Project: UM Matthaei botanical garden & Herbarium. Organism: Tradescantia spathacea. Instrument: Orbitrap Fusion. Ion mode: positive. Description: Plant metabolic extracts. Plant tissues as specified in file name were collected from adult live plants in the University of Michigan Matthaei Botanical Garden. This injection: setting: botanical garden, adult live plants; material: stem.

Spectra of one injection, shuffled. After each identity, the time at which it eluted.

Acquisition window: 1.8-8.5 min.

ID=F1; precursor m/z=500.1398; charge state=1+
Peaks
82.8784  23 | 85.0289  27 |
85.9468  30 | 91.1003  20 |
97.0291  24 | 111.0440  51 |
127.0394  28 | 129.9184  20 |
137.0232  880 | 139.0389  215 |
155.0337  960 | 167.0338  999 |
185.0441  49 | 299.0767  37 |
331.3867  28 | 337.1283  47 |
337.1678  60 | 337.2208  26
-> C21H26NO13+; most likely C21H22O13 as [M+NH4]+. No structure assigned. (p = 0.99). Retention time: 3.77 min.
Ranked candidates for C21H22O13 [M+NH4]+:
O=C(O)Cc1c(O)cc(OC2OC(CO)C(O)C(O)C2O)cc1OC(=O)c1ccc(O)c(O)c1 0.15
O=C(O)Cc1c(O)cc(O)cc1OC1OC(COC(=O)c2ccc(O)c(O)c2)C(O)C(O)C1O (in silico) 0.04
other 0.81
Fragment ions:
m/z 111.0440 C6H7O2+
m/z 137.0232 C7H5O3+
m/z 139.0389 C7H7O3+
m/z 155.0337 C7H7O4+
m/z 167.0338 C8H7O4+
m/z 185.0441 C8H9O5+
m/z 337.1283 C17H21O7+

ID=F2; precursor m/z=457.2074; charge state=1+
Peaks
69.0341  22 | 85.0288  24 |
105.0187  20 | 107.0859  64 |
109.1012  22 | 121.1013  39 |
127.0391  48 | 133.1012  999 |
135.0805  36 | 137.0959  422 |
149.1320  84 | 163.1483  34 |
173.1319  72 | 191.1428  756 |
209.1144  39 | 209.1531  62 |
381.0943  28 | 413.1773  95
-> C22H33O10+; most likely C22H32O10 as [M+H]+. No structure assigned. Class: Fatty Acyls. (p = 0.97). Retention time: 5.03 min.
Ranked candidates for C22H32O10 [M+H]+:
CC1=CC(=O)CC(C)(C)C1C=CC(C)OC1OC(COC(=O)CC(=O)O)C(O)C(O)C1O (in silico) 0.19
other 0.81
Fragment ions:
m/z 107.0859 C8H11+
m/z 127.0391 C6H7O3+
m/z 133.1012 C10H13+
m/z 137.0959 C9H13O+
m/z 149.1320 C11H17+
m/z 173.1319 C13H17+
m/z 191.1428 C13H19O+
m/z 209.1531 C13H21O2+

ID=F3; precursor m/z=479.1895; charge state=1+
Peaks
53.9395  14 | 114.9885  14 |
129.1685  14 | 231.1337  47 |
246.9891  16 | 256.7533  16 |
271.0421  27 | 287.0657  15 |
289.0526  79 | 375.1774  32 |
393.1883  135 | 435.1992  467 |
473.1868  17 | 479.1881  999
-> C22H32NaO10+; most likely C22H32O10 as [M+Na]+. No structure assigned. (p = 0.95). Retention time: 5.04 min.
Ranked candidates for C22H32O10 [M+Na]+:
CC1=CC(=O)CC(C)(C)C1C=CC(C)OC1OC(COC(=O)CC(=O)O)C(O)C(O)C1O (in silico) 0.16
other 0.84
Fragment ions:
m/z 271.0421 C9H12NaO8+
m/z 289.0526 C9H14NaO9+
m/z 375.1774 C19H28NaO6+
m/z 393.1883 C19H30NaO7+
m/z 435.1992 C21H32NaO8+
m/z 479.1881 precursor

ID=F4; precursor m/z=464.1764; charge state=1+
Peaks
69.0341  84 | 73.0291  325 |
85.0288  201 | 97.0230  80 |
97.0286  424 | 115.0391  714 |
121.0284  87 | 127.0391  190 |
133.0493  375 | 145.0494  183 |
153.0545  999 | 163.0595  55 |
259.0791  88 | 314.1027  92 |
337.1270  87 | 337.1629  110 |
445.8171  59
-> Gaultherin, C19H26O12, [M+NH4]+, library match (level 2). SMILES COC(=O)c1ccccc1OC1OC(COC2OCC(O)C(O)C2O)C(O)C(O)C1O No standard was run, so an isomer is possible. Compound class: Organic oxygen compounds > Organooxygen compounds. Retention time: 4.07 min.
Fragment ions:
m/z 69.0341 C4H5O+
m/z 73.0291 C3H5O2+
m/z 85.0288 C4H5O2+
m/z 97.0286 C5H5O2+
m/z 115.0391 C5H7O3+
m/z 121.0284 C7H5O2+
m/z 127.0391 C6H7O3+
m/z 133.0493 C5H9O4+
m/z 145.0494 C6H9O4+
m/z 153.0545 C8H9O3+
m/z 163.0595 C6H11O5+

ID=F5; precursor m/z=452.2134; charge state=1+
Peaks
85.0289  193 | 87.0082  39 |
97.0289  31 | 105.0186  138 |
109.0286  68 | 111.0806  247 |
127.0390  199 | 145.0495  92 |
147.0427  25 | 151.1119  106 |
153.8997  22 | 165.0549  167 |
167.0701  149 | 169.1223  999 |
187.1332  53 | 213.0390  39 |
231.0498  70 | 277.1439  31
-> C19H34NO11+; most likely C19H30O11 as [M+NH4]+. No structure assigned. (p = 0.92). Retention time: 5.04 min.
Fragment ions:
m/z 85.0289 C4H5O2+
m/z 105.0186 C3H5O4+
m/z 109.0286 C6H5O2+
m/z 111.0806 C7H11O+
m/z 127.0390 C6H7O3+
m/z 145.0495 C6H9O4+
m/z 151.1119 C10H15O+
m/z 165.0549 C9H9O3+
m/z 167.0701 C9H11O3+
m/z 169.1223 C10H17O2+
m/z 187.1332 C10H19O3+
m/z 231.0498 C9H11O7+

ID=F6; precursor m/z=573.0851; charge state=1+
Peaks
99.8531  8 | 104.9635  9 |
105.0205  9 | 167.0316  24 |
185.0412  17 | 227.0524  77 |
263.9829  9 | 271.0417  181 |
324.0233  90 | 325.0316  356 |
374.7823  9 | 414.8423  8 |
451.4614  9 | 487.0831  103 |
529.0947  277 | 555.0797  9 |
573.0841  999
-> C24H22O15, [M+Na]+: Quercetin 3-O-malonylglucoside or an isomer (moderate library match). O=C(O)CC(=O)OCC1OC(Oc2c(-c3ccc(O)c(O)c3)oc3cc(O)cc(O)c3c2=O)C(O)C(O)C1O. (Phenylpropanoids and polyketides / Flavonoids). Retention time: 4.72 min.
Fragment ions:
m/z 167.0316 C6H8NaO4+
m/z 227.0524 C8H12NaO6+
m/z 271.0417 C9H12NaO8+
m/z 324.0233 C15H9NaO7+•
m/z 325.0316 C15H10NaO7+
m/z 487.0831 C21H20NaO12+
m/z 529.0947 C23H22NaO13+
m/z 573.0841 precursor

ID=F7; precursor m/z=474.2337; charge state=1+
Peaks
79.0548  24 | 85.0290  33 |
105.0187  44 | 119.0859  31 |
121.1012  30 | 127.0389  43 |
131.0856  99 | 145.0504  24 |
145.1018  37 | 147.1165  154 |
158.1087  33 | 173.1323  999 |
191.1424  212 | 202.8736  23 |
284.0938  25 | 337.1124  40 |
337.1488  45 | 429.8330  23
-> C22H36NO10+; most likely C22H32O10 as [M+NH4]+. No structure assigned. (p = 0.93). Retention time: 4.97 min.
Fragment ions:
m/z 105.0187 C3H5O4+
m/z 127.0389 C6H7O3+
m/z 131.0856 C10H11+
m/z 147.1165 C11H15+
m/z 173.1323 C13H17+
m/z 191.1424 C13H19O+
m/z 337.1124 C13H21O10+
m/z 337.1488 C14H25O9+

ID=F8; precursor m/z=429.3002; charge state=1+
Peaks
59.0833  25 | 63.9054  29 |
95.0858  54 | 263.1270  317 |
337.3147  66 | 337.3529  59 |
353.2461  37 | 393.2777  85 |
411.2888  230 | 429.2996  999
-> Ion formula probably C27H41O4+. (p = 0.73). Retention time: 7.16 min.
Fragment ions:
m/z 95.0858 C7H11+
m/z 263.1270 C15H19O4+
m/z 353.2461 C24H33O2+
m/z 393.2777 C27H37O2+
m/z 411.2888 C27H39O3+
m/z 429.2996 precursor

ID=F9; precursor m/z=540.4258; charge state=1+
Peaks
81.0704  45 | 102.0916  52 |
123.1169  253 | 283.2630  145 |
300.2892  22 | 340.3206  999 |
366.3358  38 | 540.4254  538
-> Ion formula C31H58NO6+; adduct and structure open. Class: Fatty Acyls. (p = 0.99). Retention time: 7.59 min.
Fragment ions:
m/z 81.0704 C6H9+
m/z 102.0916 C5H12NO+
m/z 123.1169 C9H15+
m/z 283.2630 C18H35O2+
m/z 340.3206 C21H42NO2+
m/z 540.4254 precursor

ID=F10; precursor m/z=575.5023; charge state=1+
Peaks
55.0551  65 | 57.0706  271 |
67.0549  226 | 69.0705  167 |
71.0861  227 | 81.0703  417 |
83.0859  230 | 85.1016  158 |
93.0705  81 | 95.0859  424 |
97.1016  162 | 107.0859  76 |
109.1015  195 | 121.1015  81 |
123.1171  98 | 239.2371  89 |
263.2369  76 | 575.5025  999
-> C37H67O4+; most likely C37H68O5 as [M+H-H2O]+. No structure assigned. Class: Glycerolipids. (p = 0.94). Retention time: 7.42 min.
Fragment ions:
m/z 55.0551 C4H7+
m/z 57.0706 C4H9+
m/z 67.0549 C5H7+
m/z 69.0705 C5H9+
m/z 71.0861 C5H11+
m/z 81.0703 C6H9+
m/z 83.0859 C6H11+
m/z 85.1016 C6H13+
m/z 93.0705 C7H9+
m/z 95.0859 C7H11+
m/z 97.1016 C7H13+
m/z 107.0859 C8H11+
m/z 109.1015 C8H13+
m/z 121.1015 C9H13+
m/z 123.1171 C9H15+
m/z 239.2371 C16H31O+
m/z 263.2369 C18H31O+
m/z 575.5025 precursor

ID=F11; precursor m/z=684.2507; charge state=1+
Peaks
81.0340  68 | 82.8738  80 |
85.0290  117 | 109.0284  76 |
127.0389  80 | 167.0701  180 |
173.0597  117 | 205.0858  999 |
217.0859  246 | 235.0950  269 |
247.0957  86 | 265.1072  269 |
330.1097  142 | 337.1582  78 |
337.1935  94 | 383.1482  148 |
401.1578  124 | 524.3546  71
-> C31H42NO16+; most likely C31H38O16 as [M+NH4]+. No structure assigned. Class: Lignan glycosides. (p = 0.96). Retention time: 4.91 min.
Ranked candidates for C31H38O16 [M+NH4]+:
COc1cc(C2OCC3C(c4cc(OC)c(OC5OC(COC(=O)CC(=O)O)C(O)C(O)C5O)c(OC)c4)OCC23)cc(OC)c1O (in silico) 0.22
other 0.78
Fragment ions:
m/z 81.0340 C5H5O+
m/z 85.0290 C4H5O2+
m/z 109.0284 C6H5O2+
m/z 127.0389 C6H7O3+
m/z 167.0701 C9H11O3+
m/z 173.0597 C11H9O2+
m/z 205.0858 C12H13O3+
m/z 217.0859 C13H13O3+
m/z 247.0957 C14H15O4+
m/z 265.1072 C14H17O5+
m/z 330.1097 C18H18O6+•
m/z 337.1582 C25H21O+
m/z 383.1482 C22H23O6+
m/z 401.1578 C22H25O7+

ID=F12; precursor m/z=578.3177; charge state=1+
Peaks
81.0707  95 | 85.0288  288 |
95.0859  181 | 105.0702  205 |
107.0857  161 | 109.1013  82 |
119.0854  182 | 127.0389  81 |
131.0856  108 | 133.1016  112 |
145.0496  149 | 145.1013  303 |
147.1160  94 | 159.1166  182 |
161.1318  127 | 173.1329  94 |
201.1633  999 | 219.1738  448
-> C27H48NO12+; most likely C27H44O12 as [M+NH4]+. No structure assigned. (p = 0.98). Retention time: 4.55 min.
Fragment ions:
m/z 81.0707 C6H9+
m/z 85.0288 C4H5O2+
m/z 95.0859 C7H11+
m/z 105.0702 C8H9+
m/z 107.0857 C8H11+
m/z 109.1013 C8H13+
m/z 119.0854 C9H11+
m/z 127.0389 C6H7O3+
m/z 131.0856 C10H11+
m/z 133.1016 C10H13+
m/z 145.0496 C6H9O4+
m/z 145.1013 C11H13+
m/z 147.1160 C11H15+
m/z 159.1166 C12H15+
m/z 161.1318 C12H17+
m/z 173.1329 C13H17+
m/z 201.1633 C15H21+
m/z 219.1738 C15H23O+

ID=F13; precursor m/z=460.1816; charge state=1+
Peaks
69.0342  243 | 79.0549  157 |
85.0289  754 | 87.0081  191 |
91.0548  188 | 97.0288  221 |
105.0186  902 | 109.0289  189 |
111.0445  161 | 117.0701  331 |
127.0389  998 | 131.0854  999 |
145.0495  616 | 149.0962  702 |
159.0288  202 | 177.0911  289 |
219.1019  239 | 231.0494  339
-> C20H30NO11+; most likely C20H26O11 as [M+NH4]+. No structure assigned. (p = 1.00). Retention time: 4.92 min.
Fragment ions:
m/z 69.0342 C4H5O+
m/z 79.0549 C6H7+
m/z 85.0289 C4H5O2+
m/z 87.0081 C3H3O3+
m/z 91.0548 C7H7+
m/z 97.0288 C5H5O2+
m/z 105.0186 C3H5O4+
m/z 109.0289 C6H5O2+
m/z 111.0445 C6H7O2+
m/z 117.0701 C9H9+
m/z 127.0389 C6H7O3+
m/z 131.0854 C10H11+
m/z 145.0495 C6H9O4+
m/z 149.0962 C10H13O+
m/z 159.0288 C6H7O5+
m/z 177.0911 C11H13O2+
m/z 219.1019 C13H15O3+
m/z 231.0494 C9H11O7+

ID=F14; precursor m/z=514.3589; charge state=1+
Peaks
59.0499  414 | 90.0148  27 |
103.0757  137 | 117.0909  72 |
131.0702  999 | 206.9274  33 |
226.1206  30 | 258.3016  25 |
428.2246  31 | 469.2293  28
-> C24H52NO10+; most likely C24H48O10 as [M+NH4]+. No structure assigned. (p = 0.98). Retention time: 6.75 min.
Ranked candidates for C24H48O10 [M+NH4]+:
CC(O)COC(C)COC(C)COC(C)COC(C)COC(C)COC(C)COC(C)C(=O)O (in silico) 0.16
CC(O)COC(C)COC(C)COC(C)C(=O)OC(C)COC(C)COC(C)COC(C)CO 0.08
CC(O)COC(C)COC(C)COC(C)COC(C)COC(C)COC(C)COCCC(=O)O 0.04
other 0.72
Fragment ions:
m/z 59.0499 C3H7O+
m/z 103.0757 C5H11O2+
m/z 117.0909 C6H13O2+
m/z 131.0702 C6H11O3+

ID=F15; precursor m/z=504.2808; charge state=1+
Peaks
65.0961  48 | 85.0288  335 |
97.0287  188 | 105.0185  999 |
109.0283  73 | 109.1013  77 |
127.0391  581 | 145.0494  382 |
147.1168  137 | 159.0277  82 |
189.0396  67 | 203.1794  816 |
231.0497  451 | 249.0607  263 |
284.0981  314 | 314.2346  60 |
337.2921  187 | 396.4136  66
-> Ion formula C24H42NO10+; adduct and structure open. Class: Prenol lipids. (p = 0.99). Retention time: 5.92 min.
Fragment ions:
m/z 85.0288 C4H5O2+
m/z 97.0287 C5H5O2+
m/z 105.0185 C3H5O4+
m/z 109.0283 C6H5O2+
m/z 109.1013 C8H13+
m/z 127.0391 C6H7O3+
m/z 145.0494 C6H9O4+
m/z 147.1168 C11H15+
m/z 189.0396 C7H9O6+
m/z 203.1794 C15H23+
m/z 231.0497 C9H11O7+
m/z 249.0607 C9H13O8+
m/z 284.0981 C9H18NO9+

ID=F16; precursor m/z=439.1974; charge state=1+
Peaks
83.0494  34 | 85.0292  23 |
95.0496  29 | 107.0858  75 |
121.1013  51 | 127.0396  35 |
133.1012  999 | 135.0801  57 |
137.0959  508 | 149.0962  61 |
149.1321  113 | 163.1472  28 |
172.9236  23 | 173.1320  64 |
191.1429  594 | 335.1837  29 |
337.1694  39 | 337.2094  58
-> Ion formula C22H31O9+; adduct and structure open. (p = 0.94). Retention time: 5.03 min.
Fragment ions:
m/z 107.0858 C8H11+
m/z 121.1013 C9H13+
m/z 133.1012 C10H13+
m/z 135.0801 C9H11O+
m/z 137.0959 C9H13O+
m/z 149.0962 C10H13O+
m/z 149.1321 C11H17+
m/z 173.1320 C13H17+
m/z 191.1429 C13H19O+

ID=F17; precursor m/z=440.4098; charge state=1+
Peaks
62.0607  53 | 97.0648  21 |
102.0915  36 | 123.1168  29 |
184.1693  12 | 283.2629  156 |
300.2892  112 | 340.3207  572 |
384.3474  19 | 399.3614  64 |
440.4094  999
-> C27H54NO3+; most likely C27H53NO3 as [M+H]+. No structure assigned. Class: Fatty Acyls. (p = 0.96). Retention time: 7.53 min.
Ranked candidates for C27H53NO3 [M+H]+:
CCCCCCCCCCCCCCCC(=O)OCCN1C(C)(C)CC(O)CC1(C)C (in silico) 0.20
other 0.80
Fragment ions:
m/z 62.0607 C2H8NO+
m/z 102.0915 C5H12NO+
m/z 123.1168 C9H15+
m/z 283.2629 C18H35O2+
m/z 300.2892 C18H38NO2+
m/z 340.3207 C21H42NO2+
m/z 440.4094 precursor

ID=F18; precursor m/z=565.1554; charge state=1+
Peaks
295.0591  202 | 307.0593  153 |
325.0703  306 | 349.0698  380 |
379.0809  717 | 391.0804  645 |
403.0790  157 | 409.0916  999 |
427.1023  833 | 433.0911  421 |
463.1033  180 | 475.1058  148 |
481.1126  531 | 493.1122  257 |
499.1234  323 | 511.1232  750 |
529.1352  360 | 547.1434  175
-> Putatively Isoschaftoside (C26H28O14, [M+H]+): O=c1cc(-c2ccc(O)cc2)oc2c(C3OC(CO)C(O)C(O)C3O)c(O)c(C3OCC(O)C(O)C3O)c(O)c12 The isomer Schaftoside (O=c1cc(-c2ccc(O)cc2)oc2c(C3OCC(O)C(O)C3O)c(O)c(C3OC(CO)C(O)C(O)C3O)c(O)c12) fits about as well. Class: Phenylpropanoids and polyketides > Flavonoids. Retention time: 4.04 min.
Fragment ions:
m/z 295.0591 C17H11O5+
m/z 307.0593 C18H11O5+
m/z 325.0703 C18H13O6+
m/z 427.1023 C22H19O9+
m/z 433.0911 C24H17O8+
m/z 463.1033 C25H19O9+
m/z 481.1126 C25H21O10+
m/z 493.1122 C26H21O10+
m/z 499.1234 C25H23O11+
m/z 511.1232 C26H23O11+
m/z 529.1352 C26H25O12+

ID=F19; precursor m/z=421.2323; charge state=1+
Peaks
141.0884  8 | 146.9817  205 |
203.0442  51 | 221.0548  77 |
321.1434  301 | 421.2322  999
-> C18H39NaO7P+; most likely C18H39O7P as [M+Na]+. No structure assigned. Class: Organic phosphoric acids and derivatives. (p = 1.00). Retention time: 8.21 min.
Ranked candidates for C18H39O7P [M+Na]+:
Tri(butoxyethyl)phosphate, CCCCOCCOP(=O)(OCCOCCCC)OCCOCCCC 0.17
other 0.83
Fragment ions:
m/z 146.9817 C2H5NaO4P+
m/z 203.0442 C6H13NaO4P+
m/z 221.0548 C6H15NaO5P+
m/z 321.1434 C12H27NaO6P+
m/z 421.2322 precursor

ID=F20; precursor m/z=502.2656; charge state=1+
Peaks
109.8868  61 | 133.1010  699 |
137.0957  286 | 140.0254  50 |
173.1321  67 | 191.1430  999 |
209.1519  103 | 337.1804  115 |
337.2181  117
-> C24H40NO10+; most likely C24H36O10 as [M+NH4]+. No structure assigned. Class: Fatty Acyls. (p = 0.97). Retention time: 5.04 min.
Fragment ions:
m/z 133.1010 C10H13+
m/z 137.0957 C9H13O+
m/z 173.1321 C13H17+
m/z 191.1430 C13H19O+
m/z 337.1804 C22H25O3+
m/z 337.2181 C23H29O2+

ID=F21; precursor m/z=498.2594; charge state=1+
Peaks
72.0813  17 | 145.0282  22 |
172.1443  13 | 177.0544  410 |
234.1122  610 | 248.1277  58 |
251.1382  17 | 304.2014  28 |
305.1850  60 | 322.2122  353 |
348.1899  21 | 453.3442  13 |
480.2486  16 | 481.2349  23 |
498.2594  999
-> Level 2: Di-feruloyl-spermidine | C27H35N3O6 | [M+H]+ | COc1cc(C=CC(=O)NCCCCNCCCNC(=O)C=Cc2ccc(O)c(OC)c2)ccc1O. (Phenols). Retention time: 4.31 min.
Fragment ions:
m/z 145.0282 C9H5O2+
m/z 177.0544 C10H9O3+ feruloyl acylium
m/z 234.1122 C13H16NO3+ (piece *CCCNC(=O)C=Cc1ccc(O)c(OC)c1)
m/z 305.1850 C17H25N2O3+
m/z 322.2122 C17H28N3O3+
m/z 498.2594 precursor
